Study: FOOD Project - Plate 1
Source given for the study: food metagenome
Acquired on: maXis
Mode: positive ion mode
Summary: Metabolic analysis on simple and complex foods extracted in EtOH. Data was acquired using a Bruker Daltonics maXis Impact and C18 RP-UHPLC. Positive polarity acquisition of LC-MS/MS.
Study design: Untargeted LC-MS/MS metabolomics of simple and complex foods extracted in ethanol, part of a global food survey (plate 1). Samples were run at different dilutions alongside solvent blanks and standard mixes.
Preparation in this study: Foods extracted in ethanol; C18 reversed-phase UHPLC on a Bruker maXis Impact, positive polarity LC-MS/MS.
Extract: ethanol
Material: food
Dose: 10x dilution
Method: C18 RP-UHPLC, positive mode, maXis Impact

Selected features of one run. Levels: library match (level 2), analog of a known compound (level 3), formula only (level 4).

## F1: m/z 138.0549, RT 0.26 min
138.0547:100[C7H8NO2+ (precursor)] 94.0653:44[C6H8N+] 92.0497:25[C6H6N+] 110.0603:25[C6H8NO+] 93.0563:12 96.0448:9[C5H6NO+] 78.0349:6[C5H4N+] 79.0430:5 119.0350:5 136.0384:4
ID: The ion is C7H8NO2+. Likely class: Pyridines and derivatives.

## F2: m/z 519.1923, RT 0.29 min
109.0282:100[C6H5O2+] 127.0391:58[C6H7O3+] 195.0857:54[C7H15O6+] 145.0495:46[C6H9O4+] 163.0599:41[C6H11O5+] 91.0391:21[C3H7O3+] 85.0292:17[C4H5O2+] 177.0754:14[C7H13O5+] 141.0565:12 81.0351:12
ID: Ion C19H35O16+, likely [M+H]+ of C19H34O16; structure open.

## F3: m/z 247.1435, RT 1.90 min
146.0600:100[C9H8NO+] 118.0649:48[C8H8N+ (piece *c1c[nH]c2ccccc12)] 188.0694:46 144.0795:34 143.0722:13[C10H9N+•] 170.0586:12 119.0678:9 147.0637:7 189.0740:6 145.0834:6
ID: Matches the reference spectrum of Hypaphorine. Formula C14H18N2O2, ion [M+H]+, structure C[N+](C)(C)C(Cc1c[nH]c2ccccc12)C(=O)[O-].
